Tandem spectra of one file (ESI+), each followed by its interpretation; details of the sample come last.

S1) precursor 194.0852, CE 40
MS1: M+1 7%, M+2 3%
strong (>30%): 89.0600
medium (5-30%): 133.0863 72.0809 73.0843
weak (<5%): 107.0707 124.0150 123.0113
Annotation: Composition C7H16NO3S+; not identified further. Estimated probability 0.90. RT = 3.8 min.
Fragment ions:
  72.0809 = C4H10N+
  89.0600 = C4H9O2+
  107.0707 = C4H11O3+ loss of C3H5NS
  123.0113 = C3H7O3S+ loss of C4H9N
  133.0863 = C6H13O3+ loss of CH3NS

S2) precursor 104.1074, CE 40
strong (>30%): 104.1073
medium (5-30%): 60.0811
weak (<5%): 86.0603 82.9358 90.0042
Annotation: Composition C5H14NO+; not identified further. May be an in-source fragment. Estimated probability 0.92. RT = 3.8 min.
Fragment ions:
  60.0811 = C3H10N+ loss of C2H4O
  104.1073 = C5H14NO+ precursor

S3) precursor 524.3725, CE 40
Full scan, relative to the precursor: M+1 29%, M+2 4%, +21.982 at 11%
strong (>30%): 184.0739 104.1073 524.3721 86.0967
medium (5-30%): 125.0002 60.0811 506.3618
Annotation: LPC 18:0, C26H54NO7P, [M+H]+; lysophosphatidylcholine by its class-specific fragments. The spectrum gives chain length, not branching or attachment site. RT = 3.8 min.
Fragment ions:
  60.0811 = C3H10N+
  86.0967 = C5H12N+
  104.1073 = C5H14NO+
  125.0002 = C2H6O4P+
  184.0739 = C5H15NO4P+
  506.3618 = C26H53NO6P+ loss of H2O
  524.3721 = C26H55NO7P+ precursor

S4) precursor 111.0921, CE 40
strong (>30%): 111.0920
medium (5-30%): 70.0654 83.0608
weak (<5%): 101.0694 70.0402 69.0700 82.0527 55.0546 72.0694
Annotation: Composition C6H11N2+; not identified further. Estimated probability 1.00. RT = 3.8 min.
Fragment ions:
  55.0546 = C4H7+ loss of C2H4N2
  69.0700 = C5H9+ loss of CH2N2
  70.0654 = C4H8N+ loss of C2H3N
  83.0608 = C4H7N2+ loss of C2H4
  111.0920 = C6H11N2+ precursor

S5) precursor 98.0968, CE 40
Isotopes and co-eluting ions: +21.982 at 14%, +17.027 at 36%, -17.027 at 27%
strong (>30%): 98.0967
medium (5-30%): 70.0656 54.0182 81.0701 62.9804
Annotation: Composition C6H12N+; not identified further. Estimated probability 0.99. RT = 3.8 min.
Chance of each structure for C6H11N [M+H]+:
  4-ethyl-2-azabicyclo[1.1.1]pentane, CCC1C2CC1N2 0.14
  2,3,4-trimethyl-1,2-dihydroazete, CC1=C(C)C(C)N1 0.07
  2-methylspiro[2.2]pentan-2-amine, CC1(N)CC12CC2 0.07
  none of these 0.72
Fragment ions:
  70.0656 = C4H8N+ loss of C2H4
  81.0701 = C6H9+ loss of NH3
  98.0967 = C6H12N+ precursor

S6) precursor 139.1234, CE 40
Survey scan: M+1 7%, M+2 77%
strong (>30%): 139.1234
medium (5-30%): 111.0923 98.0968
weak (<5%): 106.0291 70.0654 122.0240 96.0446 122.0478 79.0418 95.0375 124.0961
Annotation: Composition C8H15N2+; not identified further. Estimated probability 1.00. RT = 3.8 min.
Fragment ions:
  70.0654 = C4H8N+ loss of C4H7N
  79.0418 = C5H5N+•
  98.0968 = C6H12N+ loss of C2H3N
  111.0923 = C6H11N2+ loss of C2H4
  139.1234 = C8H15N2+ precursor

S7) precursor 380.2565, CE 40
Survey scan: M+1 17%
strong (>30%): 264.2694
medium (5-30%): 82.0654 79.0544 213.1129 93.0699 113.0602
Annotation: [M+H]+ of SPBP 18:1;O2, C18H38NO5P; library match, given at the level the spectrum supports. The places of the oxygens and of any double bond are not determined. Belongs to sphingoid base phosphate. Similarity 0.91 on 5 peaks. RT = 3.9 min.
Fragment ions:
  79.0544 = C6H7+
  82.0654 = C5H8N+
  93.0699 = C7H9+

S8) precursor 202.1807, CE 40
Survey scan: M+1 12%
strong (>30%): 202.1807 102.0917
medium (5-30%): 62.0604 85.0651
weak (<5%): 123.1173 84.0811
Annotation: C11H23NO2, seen as [M+H]+. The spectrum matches 4-Hydroxy-1-(2-hydroxyethyl)-2,2,6,6-tetramethylpiperidine, C1(C)(C)CC(O)CC(C)(C)N1CCO (MSI level 2). Isomers are not excluded. RT = 3.9 min.
Fragment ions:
  62.0604 = C2H8NO+
  84.0811 = C5H10N+ tetrahydropyridinium (piperidine type)
  85.0651 = C5H9O+
  102.0917 = C5H12NO+
  123.1173 = C9H15+ loss of C2H9NO2
  202.1807 = C11H24NO2+ precursor

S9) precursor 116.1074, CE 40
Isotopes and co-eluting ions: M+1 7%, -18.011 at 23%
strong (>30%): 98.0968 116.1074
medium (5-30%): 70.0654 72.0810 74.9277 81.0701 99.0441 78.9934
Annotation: Composition C6H14NO+; not identified further. Estimated probability 1.00. RT = 3.9 min.
Fragment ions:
  70.0654 = C4H8N+ loss of C2H6O
  72.0810 = C4H10N+ loss of C2H4O
  81.0701 = C6H9+ loss of H2O + NH3
  98.0968 = C6H12N+ loss of H2O
  116.1074 = C6H14NO+ precursor

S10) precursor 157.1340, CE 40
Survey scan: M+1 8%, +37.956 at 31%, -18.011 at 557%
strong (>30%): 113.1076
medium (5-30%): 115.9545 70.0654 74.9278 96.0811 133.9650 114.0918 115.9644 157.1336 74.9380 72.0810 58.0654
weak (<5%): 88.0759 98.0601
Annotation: Composition C8H17N2O+; not identified further. Estimated probability 0.95. RT = 3.9 min.
Fragment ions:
  58.0654 = C3H8N+ loss of C5H9NO
  70.0654 = C4H8N+ loss of C4H9NO
  72.0810 = C4H10N+ loss of C4H7NO
  88.0759 = C4H10NO+ loss of C4H7N
  96.0811 = C6H10N+ loss of C2H7NO
  98.0601 = C5H8NO+ loss of C3H9N
  113.1076 = C6H13N2+ loss of C2H4O
  114.0918 = C6H12NO+ loss of C2H5N
  157.1336 = C8H17N2O+ precursor

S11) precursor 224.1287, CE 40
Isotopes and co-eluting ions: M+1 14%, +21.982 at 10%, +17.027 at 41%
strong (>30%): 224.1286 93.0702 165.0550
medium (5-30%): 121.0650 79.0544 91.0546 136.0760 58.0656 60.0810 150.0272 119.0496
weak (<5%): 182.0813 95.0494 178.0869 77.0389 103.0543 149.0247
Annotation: Composition C12H18NO3+; not identified further. Estimated probability 1.00. RT = 3.9 min.
Chance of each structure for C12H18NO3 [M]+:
  tyrosine betaine, C[N+](C)(C)C(Cc1ccc(O)cc1)C(=O)O 0.10
  C[N+](C)(C)CC(OC(=O)O)c1ccccc1 (in silico) 0.05
  none of these 0.85
Fragment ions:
  58.0656 = C3H8N+
  60.0810 = C3H10N+
  77.0389 = C6H5+
  79.0544 = C6H7+
  91.0546 = C7H7+
  93.0702 = C7H9+
  95.0494 = C6H7O+
  103.0543 = C8H7+
  119.0496 = C8H7O+
  121.0650 = C8H9O+
  136.0760 = C8H10NO+ loss of C4H8O2
  165.0550 = C9H9O3+ loss of C3H9N
  178.0869 = C10H12NO2+ loss of C2H6O
  182.0813 = C9H12NO3+ loss of C3H6
  224.1286 = C12H18NO3+ precursor

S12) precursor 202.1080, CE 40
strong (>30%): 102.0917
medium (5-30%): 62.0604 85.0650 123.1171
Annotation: Composition C9H16NO4+; not identified further. Estimated probability 1.00. RT = 3.9 min.
Fragment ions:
  62.0604 = C2H8NO+
  85.0650 = C5H9O+
  102.0917 = C5H12NO+

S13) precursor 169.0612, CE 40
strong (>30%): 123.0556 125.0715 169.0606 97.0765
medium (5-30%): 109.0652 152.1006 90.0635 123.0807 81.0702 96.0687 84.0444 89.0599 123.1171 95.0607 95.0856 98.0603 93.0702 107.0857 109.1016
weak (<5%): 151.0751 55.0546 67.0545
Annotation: Ion C7H9N2O3+, likely [M+H]+ of C7H8N2O3; structure open. Estimated probability 0.94. RT = 3.9 min.
Fragment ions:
  55.0546 = C4H7+
  67.0545 = C5H7+
  81.0702 = C6H9+ loss of CN2O3
  84.0444 = C4H6NO+ loss of C3H3NO2
  95.0607 = C5H7N2+ loss of C2H2O3
  97.0765 = C5H9N2+ loss of C2O3
  98.0603 = C5H8NO+ loss of C2HNO2
  123.0556 = C6H7N2O+ loss of CH2O2
  125.0715 = C6H9N2O+ loss of CO2
  169.0606 = C7H9N2O3+ precursor

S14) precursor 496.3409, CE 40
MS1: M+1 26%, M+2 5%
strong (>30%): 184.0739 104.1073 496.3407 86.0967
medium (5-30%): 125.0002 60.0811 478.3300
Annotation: Lipid: LPC 16:0 (C24H50NO7P, [M+H]+). RT = 3.9 min.
Fragment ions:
  60.0811 = C3H10N+
  86.0967 = C5H12N+
  104.1073 = C5H14NO+
  125.0002 = C2H6O4P+
  184.0739 = C5H15NO4P+
  478.3300 = C24H49NO6P+ loss of H2O
  496.3407 = C24H51NO7P+ precursor

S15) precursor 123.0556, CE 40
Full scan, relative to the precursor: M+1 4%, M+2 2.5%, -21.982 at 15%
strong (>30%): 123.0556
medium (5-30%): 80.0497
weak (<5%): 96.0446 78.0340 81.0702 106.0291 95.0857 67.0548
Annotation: Composition C6H7N2O+; not identified further. Likely class: Pyridines and derivatives. Estimated probability 1.00. RT = 3.9 min.
Fragment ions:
  67.0548 = C5H7+ loss of CN2O
  78.0340 = C5H4N+ loss of CH3NO
  80.0497 = C5H6N+ loss of HNCO
  96.0446 = C5H6NO+ loss of HCN
  106.0291 = C6H4NO+ loss of NH3
  123.0556 = C6H7N2O+ precursor

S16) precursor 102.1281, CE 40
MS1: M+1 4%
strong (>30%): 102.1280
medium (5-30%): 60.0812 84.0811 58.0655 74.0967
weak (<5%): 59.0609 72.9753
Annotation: Composition C6H16N+; not identified further. Likely class: Organonitrogen compounds. Estimated probability 0.99. RT = 3.9 min.
Fragment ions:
  58.0655 = C3H8N+ loss of C3H8
  60.0812 = C3H10N+ loss of C3H6
  74.0967 = C4H12N+ loss of C2H4
  102.1280 = C6H16N+ precursor

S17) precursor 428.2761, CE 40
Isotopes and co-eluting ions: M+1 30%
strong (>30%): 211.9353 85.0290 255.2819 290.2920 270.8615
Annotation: Not annotated. RT = 3.9 min

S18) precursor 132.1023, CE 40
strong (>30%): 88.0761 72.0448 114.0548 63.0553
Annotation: Composition C6H14NO2+; not identified further. Estimated probability 0.99. RT = 3.9 min.
Fragment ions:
  72.0448 = C3H6NO+ loss of C3H8O
  88.0761 = C4H10NO+ loss of C2H4O

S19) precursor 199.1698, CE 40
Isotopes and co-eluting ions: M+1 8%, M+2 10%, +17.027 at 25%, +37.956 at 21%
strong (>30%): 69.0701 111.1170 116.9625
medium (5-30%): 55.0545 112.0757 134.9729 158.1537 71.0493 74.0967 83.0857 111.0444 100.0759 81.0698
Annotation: Composition C12H23O2+; not identified further. Estimated probability 1.00. RT = 3.9 min.
Fragment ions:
  55.0545 = C4H7+
  69.0701 = C5H9+
  71.0493 = C4H7O+
  81.0698 = C6H9+
  83.0857 = C6H11+
  111.1170 = C8H15+ loss of C4H8O2

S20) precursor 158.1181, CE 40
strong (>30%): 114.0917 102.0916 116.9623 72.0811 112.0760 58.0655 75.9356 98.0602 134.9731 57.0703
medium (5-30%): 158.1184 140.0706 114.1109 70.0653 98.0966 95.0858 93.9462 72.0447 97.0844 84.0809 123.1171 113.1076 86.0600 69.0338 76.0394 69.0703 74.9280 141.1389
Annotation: Composition C8H16NO2+; not identified further. Estimated probability 0.98. RT = 3.9 min.
Fragment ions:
  57.0703 = C4H9+
  58.0655 = C3H8N+
  69.0338 = C4H5O+ loss of C4H11NO
  69.0703 = C5H9+ loss of C3H7NO2
  70.0653 = C4H8N+ loss of C4H8O2
  72.0447 = C3H6NO+ loss of C5H10O
  72.0811 = C4H10N+ loss of C4H6O2
  76.0394 = C2H6NO2+ loss of C6H10
  84.0809 = C5H10N+ loss of C3H6O2
  86.0600 = C4H8NO+ loss of C4H8O
  95.0858 = C7H11+ loss of CH5NO2
  98.0602 = C5H8NO+ loss of C3H8O
  98.0966 = C6H12N+ loss of C2H4O2
  102.0916 = C5H12NO+ loss of C3H4O
  112.0760 = C6H10NO+ loss of C2H6O
  114.0917 = C6H12NO+ loss of C2H4O
  158.1184 = C8H16NO2+ precursor

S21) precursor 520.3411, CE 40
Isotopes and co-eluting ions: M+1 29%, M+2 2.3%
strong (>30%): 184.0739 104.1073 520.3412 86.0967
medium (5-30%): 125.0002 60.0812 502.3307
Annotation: Level 3: LPC 18:2 | C26H50NO7P | [M+H]+. RT = 3.9 min.
Fragment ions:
  60.0812 = C3H10N+
  86.0967 = C5H12N+
  104.1073 = C5H14NO+
  125.0002 = C2H6O4P+
  184.0739 = C5H15NO4P+
  502.3307 = C26H49NO6P+ loss of H2O
  520.3412 = C26H51NO7P+ precursor

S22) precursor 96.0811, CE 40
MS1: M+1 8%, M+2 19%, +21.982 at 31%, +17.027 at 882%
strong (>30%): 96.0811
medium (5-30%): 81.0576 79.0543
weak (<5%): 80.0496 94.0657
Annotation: Ion C6H10N+, likely [M+H]+ of C6H9N; structure open. Estimated probability 0.94. RT = 3.9 min.
Chance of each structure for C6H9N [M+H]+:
  2,5-Dimethyl-1H-pyrrole, Cc1ccc(C)[nH]1 0.17
  2,4-dimethyl-1H-pyrrole, Cc1c[nH]c(C)c1 0.06
  2,3-dimethyl-1H-pyrrole, Cc1cc[nH]c1C 0.05
  3,4-dimethyl-1H-pyrrole, Cc1c[nH]cc1C 0.03
  none of these 0.69
Fragment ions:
  79.0543 = C6H7+ loss of NH3
  80.0496 = C5H6N+ loss of CH4
  96.0811 = C6H10N+ precursor

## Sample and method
Acquired on: Thermo Q Exactive HF-X Orbitrap
Study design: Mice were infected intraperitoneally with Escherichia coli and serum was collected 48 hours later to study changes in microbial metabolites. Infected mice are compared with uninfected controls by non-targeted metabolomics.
Method: positive ion data-dependent MS/MS
Run type: pooled QC
Sample: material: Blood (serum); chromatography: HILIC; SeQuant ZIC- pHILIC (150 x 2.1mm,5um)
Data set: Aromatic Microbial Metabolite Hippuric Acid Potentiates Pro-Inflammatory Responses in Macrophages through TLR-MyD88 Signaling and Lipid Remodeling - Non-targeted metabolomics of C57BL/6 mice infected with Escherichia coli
